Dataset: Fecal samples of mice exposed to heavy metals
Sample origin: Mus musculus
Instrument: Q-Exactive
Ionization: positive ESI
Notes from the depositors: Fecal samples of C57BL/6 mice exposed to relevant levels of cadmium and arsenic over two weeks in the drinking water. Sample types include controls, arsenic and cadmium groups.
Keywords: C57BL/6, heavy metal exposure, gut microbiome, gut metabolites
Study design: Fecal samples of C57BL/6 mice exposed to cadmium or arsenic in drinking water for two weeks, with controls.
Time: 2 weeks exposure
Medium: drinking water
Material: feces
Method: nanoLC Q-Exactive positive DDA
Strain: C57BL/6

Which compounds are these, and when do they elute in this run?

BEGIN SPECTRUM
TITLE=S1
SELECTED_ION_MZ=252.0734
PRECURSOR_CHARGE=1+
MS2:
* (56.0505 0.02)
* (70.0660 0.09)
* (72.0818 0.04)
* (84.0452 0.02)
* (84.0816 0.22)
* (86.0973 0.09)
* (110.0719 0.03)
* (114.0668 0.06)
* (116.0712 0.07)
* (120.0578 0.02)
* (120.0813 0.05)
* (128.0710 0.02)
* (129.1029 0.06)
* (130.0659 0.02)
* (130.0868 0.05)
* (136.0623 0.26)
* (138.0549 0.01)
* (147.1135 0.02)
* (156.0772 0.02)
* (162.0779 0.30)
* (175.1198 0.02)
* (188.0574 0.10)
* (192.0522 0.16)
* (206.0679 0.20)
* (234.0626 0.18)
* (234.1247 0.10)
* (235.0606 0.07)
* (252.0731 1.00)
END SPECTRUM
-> Composition C9H10N5O4+; not identified further. It comes off at 532 s.
Peak formulas, by exact mass: 252.0731 C9H10N5O4+ (precursor); 234.0626 C9H8N5O3+ (H2O lost); 206.0679 C8H8N5O2+ (CH2O2 lost); 192.0522 C7H6N5O2+ (C2H4O2 lost); 188.0574 C8H6N5O+ (CH2O2 + H2O lost); 162.0779 C7H8N5+ (C2H2O4 lost); 156.0772 C6H10N3O2+ (C3N2O2 lost); 138.0549 C7H8NO2+; 136.0623 C5H6N5+; 128.0710 C6H10NO2+; 110.0719 C5H8N3+; 84.0452 C4H6NO+; 56.0505 C3H6N+

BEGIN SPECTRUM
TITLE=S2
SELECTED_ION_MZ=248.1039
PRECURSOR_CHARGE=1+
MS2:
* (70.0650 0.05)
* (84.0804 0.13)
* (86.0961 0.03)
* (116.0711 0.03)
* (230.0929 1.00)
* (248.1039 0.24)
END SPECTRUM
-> Ion formula probably C12H14N3O3+. It comes off at 506 s.
Peak formulas, by exact mass: 248.1039 C12H14N3O3+ (precursor); 230.0929 C12H12N3O2+ (H2O lost); 84.0804 C5H10N+; 70.0650 C4H8N+

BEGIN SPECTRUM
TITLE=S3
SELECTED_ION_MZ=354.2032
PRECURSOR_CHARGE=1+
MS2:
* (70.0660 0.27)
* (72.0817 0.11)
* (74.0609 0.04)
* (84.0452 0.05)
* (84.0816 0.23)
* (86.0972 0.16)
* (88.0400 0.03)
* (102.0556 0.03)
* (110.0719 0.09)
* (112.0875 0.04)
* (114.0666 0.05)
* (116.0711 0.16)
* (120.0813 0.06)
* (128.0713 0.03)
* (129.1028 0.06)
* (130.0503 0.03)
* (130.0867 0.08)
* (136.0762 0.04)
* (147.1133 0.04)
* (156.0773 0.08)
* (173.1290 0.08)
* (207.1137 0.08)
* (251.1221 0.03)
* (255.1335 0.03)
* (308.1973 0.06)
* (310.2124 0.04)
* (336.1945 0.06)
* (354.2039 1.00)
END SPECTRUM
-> Composition C17H28N3O5+; not identified further. It comes off at 523 s.
Peak formulas, by exact mass: 354.2039 C17H28N3O5+ (precursor); 336.1945 C17H26N3O4+ (H2O lost); 308.1973 C16H26N3O3+ (CH2O2 lost); 207.1137 C11H15N2O2+; 173.1290 C8H17N2O2+; 156.0773 C6H10N3O2+; 147.1133 C6H15N2O2+; 136.0762 C8H10NO+; 130.0867 C6H12NO2+; 130.0503 C5H8NO3+; 129.1028 C6H13N2O+; 128.0713 C6H10NO2+; 120.0813 C8H10N+; 116.0711 C5H10NO2+; 114.0666 C4H8N3O+; 112.0875 C5H10N3+; 110.0719 C5H8N3+; 102.0556 C4H8NO2+; 88.0400 C3H6NO2+; 86.0972 C5H12N+; 84.0816 C5H10N+; 84.0452 C4H6NO+; 74.0609 C3H8NO+; 72.0817 C4H10N+; 70.0660 C4H8N+

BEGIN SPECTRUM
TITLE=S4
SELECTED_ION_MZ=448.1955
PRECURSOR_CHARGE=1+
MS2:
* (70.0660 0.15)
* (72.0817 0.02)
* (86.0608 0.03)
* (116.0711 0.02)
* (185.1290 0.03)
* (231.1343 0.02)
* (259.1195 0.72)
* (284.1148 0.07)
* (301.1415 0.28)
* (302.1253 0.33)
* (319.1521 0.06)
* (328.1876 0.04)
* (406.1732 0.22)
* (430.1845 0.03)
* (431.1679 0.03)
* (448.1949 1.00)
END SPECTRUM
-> C19H26N7O6+; most likely C19H25N7O6 as [M+H]+. No structure assigned. It comes off at 515 s.
Peak formulas, by exact mass: 448.1949 C19H26N7O6+ (precursor); 431.1679 C19H23N6O6+ (NH3 lost); 406.1732 C18H24N5O6+ (CH2N2 lost); 319.1521 C14H19N6O3+; 302.1253 C14H16N5O3+; 70.0660 C4H8N+
Ranked candidates for C19H25N7O6 [M+H]+: NC1=NC2NCC(CNc3ccc(C(=O)NC(CCC(=O)O)C(=O)O)cc3)NC2C(=O)N1, p=0.14; NC1(CNc2ccc(C(=O)NC(CCC(=O)O)C(=O)O)cc2)NC(=O)C2=C(NCCN2)N1, p=0.03; none of these, p=0.83

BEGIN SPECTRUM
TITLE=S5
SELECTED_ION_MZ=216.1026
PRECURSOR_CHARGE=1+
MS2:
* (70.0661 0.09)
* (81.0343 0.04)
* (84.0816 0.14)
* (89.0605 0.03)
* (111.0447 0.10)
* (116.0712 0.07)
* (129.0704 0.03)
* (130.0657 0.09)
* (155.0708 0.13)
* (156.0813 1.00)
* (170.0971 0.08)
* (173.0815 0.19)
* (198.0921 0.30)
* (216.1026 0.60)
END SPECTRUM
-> Composition C13H14NO2+; not identified further. It comes off at 536 s.
Peak formulas, by exact mass: 216.1026 C13H14NO2+ (precursor); 198.0921 C13H12NO+ (H2O lost); 170.0971 C12H12N+ (CH2O2 lost); 156.0813 C11H10N+ (C2H4O2 lost); 130.0657 C9H8N+ (C4H6O2 lost); 116.0712 C5H10NO2+; 111.0447 C6H7O2+; 84.0816 C5H10N+; 81.0343 C5H5O+; 70.0661 C4H8N+

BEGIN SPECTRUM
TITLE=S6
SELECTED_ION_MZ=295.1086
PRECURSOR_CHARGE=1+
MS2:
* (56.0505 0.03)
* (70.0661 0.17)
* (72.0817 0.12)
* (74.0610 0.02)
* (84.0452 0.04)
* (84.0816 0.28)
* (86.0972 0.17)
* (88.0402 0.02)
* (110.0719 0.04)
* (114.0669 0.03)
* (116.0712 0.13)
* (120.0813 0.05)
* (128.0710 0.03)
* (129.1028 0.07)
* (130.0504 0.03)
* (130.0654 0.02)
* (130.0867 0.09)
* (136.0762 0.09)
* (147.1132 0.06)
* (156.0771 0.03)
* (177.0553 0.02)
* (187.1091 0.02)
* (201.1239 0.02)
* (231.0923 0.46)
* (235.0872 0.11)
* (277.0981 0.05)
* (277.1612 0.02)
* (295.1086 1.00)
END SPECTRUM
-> Ion formula probably C17H15N2O3+. It comes off at 528 s.
Peak formulas, by exact mass: 295.1086 C17H15N2O3+ (precursor); 277.0981 C17H13N2O2+ (H2O lost); 235.0872 C15H11N2O+ (C2H4O2 lost); 231.0923 C16H11N2+ (CH2O2 + H2O lost); 136.0762 C8H10NO+; 130.0654 C9H8N+; 130.0504 C5H8NO3+; 120.0813 C8H10N+; 88.0402 C3H6NO2+; 84.0452 C4H6NO+; 74.0610 C3H8NO+; 70.0661 C4H8N+; 56.0505 C3H6N+

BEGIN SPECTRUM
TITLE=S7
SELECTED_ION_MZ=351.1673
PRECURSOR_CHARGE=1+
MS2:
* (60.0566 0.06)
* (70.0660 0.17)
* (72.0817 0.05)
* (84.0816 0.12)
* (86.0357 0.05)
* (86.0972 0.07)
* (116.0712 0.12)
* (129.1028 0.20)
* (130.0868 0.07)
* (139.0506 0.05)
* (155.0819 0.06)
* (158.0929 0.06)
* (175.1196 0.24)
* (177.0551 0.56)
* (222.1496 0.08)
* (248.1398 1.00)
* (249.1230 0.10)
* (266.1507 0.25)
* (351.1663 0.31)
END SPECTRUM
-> C16H23N4O5+; most likely C16H22N4O5 as [M+H]+. No structure assigned. It comes off at 537 s.
Peak formulas, by exact mass: 351.1663 C16H23N4O5+ (precursor); 266.1507 C13H20N3O3+ (C3H3NO2 lost); 248.1398 C13H18N3O2+; 222.1496 C13H20NO2+; 177.0551 C10H9O3+; 175.1196 C6H15N4O2+; 158.0929 C6H12N3O2+; 155.0819 C7H11N2O2+; 139.0506 C6H7N2O2+; 130.0868 C6H12NO2+; 129.1028 C6H13N2O+; 116.0712 C5H10NO2+; 86.0972 C5H12N+; 84.0816 C5H10N+; 72.0817 C4H10N+; 70.0660 C4H8N+

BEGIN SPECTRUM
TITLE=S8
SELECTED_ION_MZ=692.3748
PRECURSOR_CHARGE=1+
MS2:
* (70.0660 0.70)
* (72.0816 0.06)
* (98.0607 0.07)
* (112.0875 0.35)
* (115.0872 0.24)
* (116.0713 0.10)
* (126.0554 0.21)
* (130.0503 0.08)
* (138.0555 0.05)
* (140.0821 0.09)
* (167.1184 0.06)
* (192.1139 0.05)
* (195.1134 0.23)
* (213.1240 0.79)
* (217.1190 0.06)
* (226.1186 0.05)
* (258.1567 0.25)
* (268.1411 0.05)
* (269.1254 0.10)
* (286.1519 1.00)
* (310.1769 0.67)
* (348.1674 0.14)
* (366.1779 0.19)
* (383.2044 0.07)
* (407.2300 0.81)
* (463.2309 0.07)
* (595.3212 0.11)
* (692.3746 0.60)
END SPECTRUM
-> C31H50N9O9+; most likely C31H49N9O9 as [M+H]+. No structure assigned. It comes off at 485 s.
Peak formulas, by exact mass: 692.3746 C31H50N9O9+ (precursor); 595.3212 C26H43N8O8+ (C5H7NO lost); 310.1769 C15H24N3O4+; 258.1567 C10H20N5O3+; 217.1190 C9H17N2O4+; 213.1240 C10H17N2O3+; 195.1134 C10H15N2O2+; 192.1139 C10H14N3O+; 167.1184 C9H15N2O+; 140.0821 C6H10N3O+; 138.0555 C7H8NO2+; 130.0503 C5H8NO3+; 126.0554 C6H8NO2+; 116.0713 C5H10NO2+; 115.0872 C5H11N2O+; 112.0875 C5H10N3+; 98.0607 C5H8NO+; 72.0816 C4H10N+; 70.0660 C4H8N+

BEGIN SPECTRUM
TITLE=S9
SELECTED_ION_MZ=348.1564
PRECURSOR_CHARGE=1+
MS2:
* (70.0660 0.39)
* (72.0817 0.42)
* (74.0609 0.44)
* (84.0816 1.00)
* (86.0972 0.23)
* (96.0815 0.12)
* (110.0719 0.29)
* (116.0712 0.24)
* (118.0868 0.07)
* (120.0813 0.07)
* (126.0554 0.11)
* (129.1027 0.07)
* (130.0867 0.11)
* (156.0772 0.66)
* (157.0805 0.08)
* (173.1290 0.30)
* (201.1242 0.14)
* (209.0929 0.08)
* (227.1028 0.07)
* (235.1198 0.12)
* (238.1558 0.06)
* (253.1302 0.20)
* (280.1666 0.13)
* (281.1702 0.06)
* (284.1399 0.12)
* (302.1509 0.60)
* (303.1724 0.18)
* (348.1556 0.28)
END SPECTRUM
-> Formula C17H21N3O5 ([M+H]+), rings plus double bonds: 9. No structure assigned. It comes off at 531 s.
Peak formulas, by exact mass: 348.1556 C17H22N3O5+ (precursor); 302.1509 C16H20N3O3+ (CH2O2 lost); 284.1399 C16H18N3O2+ (CH2O2 + H2O lost); 227.1028 C10H15N2O4+; 209.0929 C10H13N2O3+; 201.1242 C9H17N2O3+; 173.1290 C8H17N2O2+; 156.0772 C6H10N3O2+; 130.0867 C6H12NO2+; 129.1027 C6H13N2O+; 126.0554 C6H8NO2+; 120.0813 C8H10N+; 118.0868 C5H12NO2+; 116.0712 C5H10NO2+; 110.0719 C5H8N3+; 96.0815 C6H10N+; 86.0972 C5H12N+; 84.0816 C5H10N+; 74.0609 C3H8NO+; 72.0817 C4H10N+; 70.0660 C4H8N+

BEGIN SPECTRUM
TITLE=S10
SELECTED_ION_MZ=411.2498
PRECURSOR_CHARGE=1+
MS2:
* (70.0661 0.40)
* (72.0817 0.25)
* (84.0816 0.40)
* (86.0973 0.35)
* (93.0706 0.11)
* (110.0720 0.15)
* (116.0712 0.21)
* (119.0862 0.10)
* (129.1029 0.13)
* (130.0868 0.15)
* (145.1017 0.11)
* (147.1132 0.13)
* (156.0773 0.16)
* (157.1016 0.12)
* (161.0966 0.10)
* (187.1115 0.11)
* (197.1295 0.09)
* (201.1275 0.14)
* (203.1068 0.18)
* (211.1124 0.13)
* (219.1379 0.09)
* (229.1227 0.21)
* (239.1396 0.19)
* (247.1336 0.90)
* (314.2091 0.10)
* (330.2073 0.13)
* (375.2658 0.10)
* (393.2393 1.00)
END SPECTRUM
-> Formula C21H34N2O6 ([M+H]+), rings plus double bonds: 6. No structure assigned. It comes off at 533 s.
Peak formulas, by exact mass: 393.2393 C21H33N2O5+ (H2O lost); 330.2073 C20H28NO3+ (CH7NO3 lost); 247.1336 C15H19O3+; 239.1396 C12H19N2O3+; 211.1124 C15H15O+; 203.1068 C13H15O2+; 201.1275 C14H17O+; 197.1295 C10H17N2O2+; 161.0966 C11H13O+; 157.1016 C12H13+; 147.1132 C6H15N2O2+; 145.1017 C11H13+; 130.0868 C6H12NO2+; 129.1029 C6H13N2O+; 119.0862 C9H11+; 116.0712 C5H10NO2+; 93.0706 C7H9+; 86.0973 C5H12N+; 84.0816 C5H10N+; 72.0817 C4H10N+; 70.0661 C4H8N+

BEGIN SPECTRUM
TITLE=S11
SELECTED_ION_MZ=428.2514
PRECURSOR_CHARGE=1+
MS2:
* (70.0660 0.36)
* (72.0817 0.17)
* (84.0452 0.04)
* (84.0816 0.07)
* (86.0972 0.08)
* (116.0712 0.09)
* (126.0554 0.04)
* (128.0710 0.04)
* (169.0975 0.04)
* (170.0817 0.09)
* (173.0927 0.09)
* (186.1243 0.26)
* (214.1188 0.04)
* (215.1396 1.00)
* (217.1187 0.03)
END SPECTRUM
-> C19H34N5O6+; most likely C19H33N5O6 as [M+H]+. No structure assigned. It comes off at 517 s.
Peak formulas, by exact mass: 215.1396 C10H19N2O3+; 214.1188 C9H16N3O3+; 186.1243 C8H16N3O2+; 173.0927 C7H13N2O3+; 170.0817 C8H12NO3+; 169.0975 C8H13N2O2+; 128.0710 C6H10NO2+; 116.0712 C5H10NO2+; 86.0972 C5H12N+; 84.0816 C5H10N+; 72.0817 C4H10N+; 70.0660 C4H8N+
Ranked candidates for C19H33N5O6 [M+H]+: CC(C)C(NC(=O)C1CCCN1C(=O)C(NC(=O)C(N)CC(N)=O)C(C)C)C(=O)O (in silico), p=0.08; CC(N)C(=O)NC(C)C(=O)NC(C)C(=O)N1CCCC1C(=O)NC(C(=O)O)C(C)C, p=0.05; none of these, p=0.87

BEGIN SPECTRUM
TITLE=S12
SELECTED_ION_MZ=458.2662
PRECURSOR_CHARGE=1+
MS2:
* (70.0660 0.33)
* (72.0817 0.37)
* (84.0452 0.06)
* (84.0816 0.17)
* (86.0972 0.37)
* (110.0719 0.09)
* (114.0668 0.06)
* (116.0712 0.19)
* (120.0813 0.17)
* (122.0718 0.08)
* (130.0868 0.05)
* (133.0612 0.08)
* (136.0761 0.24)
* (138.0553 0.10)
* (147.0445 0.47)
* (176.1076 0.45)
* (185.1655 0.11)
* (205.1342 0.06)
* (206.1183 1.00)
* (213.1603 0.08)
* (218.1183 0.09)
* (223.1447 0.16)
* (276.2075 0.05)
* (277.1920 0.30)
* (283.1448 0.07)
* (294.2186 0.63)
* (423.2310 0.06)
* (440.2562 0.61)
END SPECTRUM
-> C25H36N3O5+; most likely C25H35N3O5 as [M+H]+. No structure assigned. It comes off at 540 s.
Peak formulas, by exact mass: 440.2562 C25H34N3O4+ (H2O lost); 423.2310 C25H31N2O4+ (H2O + NH3 lost); 294.2186 C16H28N3O2+; 283.1448 C17H19N2O2+; 277.1920 C16H25N2O2+; 276.2075 C16H26N3O+; 223.1447 C12H19N2O2+; 218.1183 C13H16NO2+; 213.1603 C11H21N2O2+; 206.1183 C12H16NO2+; 205.1342 C12H17N2O+; 185.1655 C10H21N2O+; 176.1076 C11H14NO+; 147.0445 C9H7O2+; 138.0553 C7H8NO2+; 136.0761 C8H10NO+; 133.0612 C4H9N2O3+; 130.0868 C6H12NO2+; 122.0718 C6H8N3+; 120.0813 C8H10N+; 116.0712 C5H10NO2+; 114.0668 C4H8N3O+; 110.0719 C5H8N3+; 86.0972 C5H12N+; 84.0816 C5H10N+; 84.0452 C4H6NO+; 72.0817 C4H10N+; 70.0660 C4H8N+

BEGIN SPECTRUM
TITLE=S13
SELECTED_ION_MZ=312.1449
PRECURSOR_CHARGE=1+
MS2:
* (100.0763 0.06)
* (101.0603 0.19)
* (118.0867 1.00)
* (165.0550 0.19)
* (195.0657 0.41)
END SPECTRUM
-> Ion formula probably C15H22NO6+. It comes off at 487 s.
Peak formulas, by exact mass: 195.0657 C10H11O4+; 165.0550 C9H9O3+; 118.0867 C5H12NO2+; 101.0603 C5H9O2+; 100.0763 C5H10NO+

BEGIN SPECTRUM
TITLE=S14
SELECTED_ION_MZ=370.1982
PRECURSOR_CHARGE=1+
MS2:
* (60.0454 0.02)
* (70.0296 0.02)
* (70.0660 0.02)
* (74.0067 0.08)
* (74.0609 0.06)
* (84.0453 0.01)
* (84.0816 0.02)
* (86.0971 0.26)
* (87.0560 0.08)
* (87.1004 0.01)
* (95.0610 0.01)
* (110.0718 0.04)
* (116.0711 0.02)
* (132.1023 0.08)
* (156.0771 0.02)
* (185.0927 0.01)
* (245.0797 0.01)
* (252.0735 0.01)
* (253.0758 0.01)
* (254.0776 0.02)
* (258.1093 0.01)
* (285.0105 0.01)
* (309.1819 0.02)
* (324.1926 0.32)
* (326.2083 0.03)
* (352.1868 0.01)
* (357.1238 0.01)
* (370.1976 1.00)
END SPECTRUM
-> Ion formula probably C17H28N3O6+. Another ion of the same compound would help confirm this. It comes off at 533 s.
Peak formulas, by exact mass: 370.1976 C17H28N3O6+ (precursor); 326.2083 C16H28N3O4+ (CO2 lost); 324.1926 C16H26N3O4+ (CH2O2 lost); 309.1819 C16H25N2O4+ (CH3NO2 lost); 258.1093 C10H16N3O5+; 254.0776 C10H12N3O5+; 156.0771 C6H10N3O2+; 132.1023 C6H14NO2+; 116.0711 C5H10NO2+; 110.0718 C5H8N3+; 95.0610 C5H7N2+; 87.0560 C3H7N2O+; 86.0971 C5H12N+; 84.0816 C5H10N+; 74.0609 C3H8NO+; 70.0660 C4H8N+; 70.0296 C3H4NO+; 60.0454 C2H6NO+

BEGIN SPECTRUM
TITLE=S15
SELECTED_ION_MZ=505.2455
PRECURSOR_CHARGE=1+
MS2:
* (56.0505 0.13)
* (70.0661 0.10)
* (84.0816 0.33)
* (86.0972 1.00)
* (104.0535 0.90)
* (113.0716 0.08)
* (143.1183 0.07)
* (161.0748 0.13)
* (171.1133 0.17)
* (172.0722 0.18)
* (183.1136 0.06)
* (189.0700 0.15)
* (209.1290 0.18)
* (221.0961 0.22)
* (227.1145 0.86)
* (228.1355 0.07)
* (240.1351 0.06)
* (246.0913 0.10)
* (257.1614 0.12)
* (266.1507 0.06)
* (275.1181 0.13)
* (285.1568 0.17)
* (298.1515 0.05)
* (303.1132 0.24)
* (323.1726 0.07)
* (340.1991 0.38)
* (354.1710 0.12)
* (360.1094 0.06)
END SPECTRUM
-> C20H37N6O7S+; most likely C20H36N6O7S as [M+H]+. No structure assigned. It comes off at 502 s.
Peak formulas, by exact mass: 354.1710 C13H28N3O6S+; 340.1991 C15H26N5O4+; 323.1726 C15H23N4O4+; 303.1132 C11H19N4O4S+; 285.1568 C12H21N4O4+; 266.1507 C13H20N3O3+; 257.1614 C11H21N4O3+; 246.0913 C9H16N3O3S+; 240.1351 C11H18N3O3+; 228.1355 C10H18N3O3+; 209.1290 C11H17N2O2+; 183.1136 C9H15N2O2+; 172.0722 C6H10N3O3+; 171.1133 C8H15N2O2+; 161.0748 C6H13N2OS+; 143.1183 C7H15N2O+; 113.0716 C5H9N2O+; 104.0535 C4H10NS+; 86.0972 C5H12N+; 84.0816 C5H10N+; 70.0661 C4H8N+; 56.0505 C3H6N+

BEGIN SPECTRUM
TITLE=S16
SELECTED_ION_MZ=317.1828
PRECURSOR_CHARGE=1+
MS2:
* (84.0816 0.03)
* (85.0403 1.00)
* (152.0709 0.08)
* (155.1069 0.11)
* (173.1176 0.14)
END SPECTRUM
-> Level 4: C13H24N4O5 | [M+H]+. It comes off at 538 s.
Peak formulas, by exact mass: 173.1176 C9H17O3+; 155.1069 C9H15O2+; 152.0709 C8H10NO2+; 85.0403 C3H5N2O+

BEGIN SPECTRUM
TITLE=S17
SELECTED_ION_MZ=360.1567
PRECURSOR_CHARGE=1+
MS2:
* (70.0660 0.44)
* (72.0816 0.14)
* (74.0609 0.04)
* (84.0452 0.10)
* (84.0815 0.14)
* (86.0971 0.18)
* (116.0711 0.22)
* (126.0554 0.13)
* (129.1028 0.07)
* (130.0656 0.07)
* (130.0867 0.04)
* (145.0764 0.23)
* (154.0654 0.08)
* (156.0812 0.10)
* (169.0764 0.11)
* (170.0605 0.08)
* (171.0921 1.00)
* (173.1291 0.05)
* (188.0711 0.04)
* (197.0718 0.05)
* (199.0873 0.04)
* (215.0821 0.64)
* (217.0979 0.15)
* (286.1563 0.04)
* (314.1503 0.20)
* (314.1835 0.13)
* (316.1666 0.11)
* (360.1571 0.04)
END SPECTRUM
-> C18H22N3O5+; most likely C18H21N3O5 as [M+H]+. No structure assigned. It comes off at 508 s.
Peak formulas, by exact mass: 360.1571 C18H22N3O5+ (precursor); 316.1666 C17H22N3O3+ (CO2 lost); 314.1503 C17H20N3O3+ (CH2O2 lost); 217.0979 C12H13N2O2+; 215.0821 C12H11N2O2+; 197.0718 C12H9N2O+; 173.1291 C8H17N2O2+; 171.0921 C11H11N2+; 170.0605 C11H8NO+; 169.0764 C11H9N2+; 156.0812 C11H10N+; 154.0654 C11H8N+; 145.0764 C9H9N2+; 130.0867 C6H12NO2+; 130.0656 C9H8N+; 129.1028 C6H13N2O+; 126.0554 C6H8NO2+; 116.0711 C5H10NO2+; 86.0971 C5H12N+; 84.0815 C5H10N+; 84.0452 C4H6NO+; 72.0816 C4H10N+; 70.0660 C4H8N+
Ranked candidates for C18H21N3O5 [M+H]+: CC(C)C(NC(=O)C1Cc2c([nH]c3ccccc23)C(C(=O)O)N1)C(=O)O (in silico), p=0.10; none of these, p=0.90

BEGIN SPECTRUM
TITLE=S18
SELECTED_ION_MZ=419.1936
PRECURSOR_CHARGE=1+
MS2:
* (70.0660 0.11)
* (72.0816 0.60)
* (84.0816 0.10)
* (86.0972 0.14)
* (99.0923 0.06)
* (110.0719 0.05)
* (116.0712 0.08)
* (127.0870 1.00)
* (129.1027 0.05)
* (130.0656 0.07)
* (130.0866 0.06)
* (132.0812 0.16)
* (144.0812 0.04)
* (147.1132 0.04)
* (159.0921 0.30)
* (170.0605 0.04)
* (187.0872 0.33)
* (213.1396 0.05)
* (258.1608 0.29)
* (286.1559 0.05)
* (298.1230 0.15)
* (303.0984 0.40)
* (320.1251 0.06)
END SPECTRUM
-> C20H27N4O6+; most likely C20H26N4O6 as [M+H]+. No structure assigned. It comes off at 539 s.
Peak formulas, by exact mass: 320.1251 C15H18N3O5+ (C5H9NO lost); 303.0984 C15H15N2O5+; 286.1559 C16H20N3O2+; 258.1608 C15H20N3O+; 213.1396 C14H17N2+; 187.0872 C11H11N2O+; 170.0605 C11H8NO+; 159.0921 C10H11N2+; 147.1132 C6H15N2O2+; 144.0812 C10H10N+; 132.0812 C9H10N+; 130.0866 C6H12NO2+; 130.0656 C9H8N+; 129.1027 C6H13N2O+; 127.0870 C6H11N2O+; 116.0712 C5H10NO2+; 110.0719 C5H8N3+; 99.0923 C5H11N2+; 86.0972 C5H12N+; 84.0816 C5H10N+; 72.0816 C4H10N+; 70.0660 C4H8N+
Ranked candidates for C20H26N4O6 [M+H]+: CC(C)C(N)C(=O)NC(Cc1c[nH]c2ccccc12)C(=O)NC(CC(=O)O)C(=O)O, p=0.49; none of these, p=0.51

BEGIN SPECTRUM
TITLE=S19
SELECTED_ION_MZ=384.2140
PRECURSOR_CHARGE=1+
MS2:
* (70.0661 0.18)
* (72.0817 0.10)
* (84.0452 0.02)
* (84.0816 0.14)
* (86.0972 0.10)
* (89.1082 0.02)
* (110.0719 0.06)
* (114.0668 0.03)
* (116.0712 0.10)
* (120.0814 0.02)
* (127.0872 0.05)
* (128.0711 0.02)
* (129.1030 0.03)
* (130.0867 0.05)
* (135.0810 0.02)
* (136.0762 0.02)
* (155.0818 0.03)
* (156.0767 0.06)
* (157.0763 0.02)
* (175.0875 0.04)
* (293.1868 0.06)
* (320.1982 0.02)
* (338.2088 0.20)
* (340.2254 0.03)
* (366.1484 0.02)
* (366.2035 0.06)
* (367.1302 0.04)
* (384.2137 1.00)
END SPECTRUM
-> C18H30N3O6+; most likely C18H29N3O6 as [M+H]+. No structure assigned. It comes off at 536 s.
Peak formulas, by exact mass: 384.2137 C18H30N3O6+ (precursor); 366.2035 C18H28N3O5+ (H2O lost); 340.2254 C17H30N3O4+ (CO2 lost); 338.2088 C17H28N3O4+ (CH2O2 lost); 320.1982 C17H26N3O3+ (CH2O2 + H2O lost); 293.1868 C16H25N2O3+ (C2H5NO3 lost); 175.0875 C10H11N2O+; 157.0763 C10H9N2+; 156.0767 C6H10N3O2+; 155.0818 C7H11N2O2+; 136.0762 C8H10NO+; 135.0810 C9H11O+; 130.0867 C6H12NO2+; 129.1030 C6H13N2O+; 128.0711 C6H10NO2+; 127.0872 C6H11N2O+; 120.0814 C8H10N+; 116.0712 C5H10NO2+; 114.0668 C4H8N3O+; 110.0719 C5H8N3+; 89.1082 C4H13N2+; 86.0972 C5H12N+; 84.0816 C5H10N+; 84.0452 C4H6NO+; 72.0817 C4H10N+; 70.0661 C4H8N+
Ranked candidates for C18H29N3O6 [M+H]+: CCCNC(=O)C1OC1C(=O)NC(C(=O)N1CCCC1C(=O)O)C(C)CC, p=0.15; none of these, p=0.85

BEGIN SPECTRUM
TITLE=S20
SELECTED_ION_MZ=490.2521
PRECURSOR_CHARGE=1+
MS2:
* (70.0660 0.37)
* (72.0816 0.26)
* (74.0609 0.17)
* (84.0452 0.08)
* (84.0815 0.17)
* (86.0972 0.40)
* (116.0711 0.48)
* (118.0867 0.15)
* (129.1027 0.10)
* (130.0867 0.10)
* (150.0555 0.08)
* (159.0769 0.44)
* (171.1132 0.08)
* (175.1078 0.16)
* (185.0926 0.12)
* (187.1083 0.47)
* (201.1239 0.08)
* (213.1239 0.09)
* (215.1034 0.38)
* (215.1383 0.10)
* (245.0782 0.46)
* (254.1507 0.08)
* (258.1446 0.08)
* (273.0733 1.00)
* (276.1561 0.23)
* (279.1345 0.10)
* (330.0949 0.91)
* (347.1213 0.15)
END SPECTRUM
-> C20H36N5O9+; most likely C20H35N5O9 as [M+H]+. No structure assigned. It comes off at 537 s.
Peak formulas, by exact mass: 347.1213 C12H19N4O8+; 330.0949 C12H16N3O8+; 279.1345 C14H19N2O4+; 276.1561 C11H22N3O5+; 273.0733 C10H13N2O7+; 254.1507 C12H20N3O3+; 245.0782 C9H13N2O6+; 215.1034 C9H15N2O4+; 213.1239 C10H17N2O3+; 201.1239 C9H17N2O3+; 187.1083 C8H15N2O3+; 185.0926 C8H13N2O3+; 175.1078 C7H15N2O3+; 171.1132 C8H15N2O2+; 159.0769 C6H11N2O3+; 150.0555 C8H8NO2+; 130.0867 C6H12NO2+; 129.1027 C6H13N2O+; 118.0867 C5H12NO2+; 116.0711 C5H10NO2+; 86.0972 C5H12N+; 84.0815 C5H10N+; 84.0452 C4H6NO+; 74.0609 C3H8NO+; 72.0816 C4H10N+; 70.0660 C4H8N+

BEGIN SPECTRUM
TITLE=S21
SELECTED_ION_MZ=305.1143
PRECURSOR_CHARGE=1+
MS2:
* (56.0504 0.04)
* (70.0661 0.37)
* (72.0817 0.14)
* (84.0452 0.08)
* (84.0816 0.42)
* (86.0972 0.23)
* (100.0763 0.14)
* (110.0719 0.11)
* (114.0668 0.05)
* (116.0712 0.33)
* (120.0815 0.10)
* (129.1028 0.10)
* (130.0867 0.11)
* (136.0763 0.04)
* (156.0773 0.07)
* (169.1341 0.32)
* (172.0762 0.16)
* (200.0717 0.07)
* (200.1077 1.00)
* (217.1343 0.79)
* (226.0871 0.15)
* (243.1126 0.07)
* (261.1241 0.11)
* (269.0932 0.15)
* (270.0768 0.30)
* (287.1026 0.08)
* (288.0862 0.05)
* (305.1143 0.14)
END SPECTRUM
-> Ion formula probably C15H17N2O5+. It comes off at 509 s.
Peak formulas, by exact mass: 305.1143 C15H17N2O5+ (precursor); 270.0768 C15H12NO4+ (H2O + NH3 lost); 269.0932 C15H13N2O3+ (2 H2O lost); 261.1241 C14H17N2O3+ (CO2 lost); 226.0871 C14H12NO2+ (CH5NO3 lost); 217.1343 C13H17N2O+ (C2O4 lost); 200.1077 C13H14NO+; 200.0717 C12H10NO2+; 172.0762 C11H10NO+; 130.0867 C6H12NO2+; 120.0815 C8H10N+; 116.0712 C5H10NO2+; 100.0763 C5H10NO+; 86.0972 C5H12N+; 84.0816 C5H10N+; 84.0452 C4H6NO+; 72.0817 C4H10N+; 70.0661 C4H8N+; 56.0504 C3H6N+
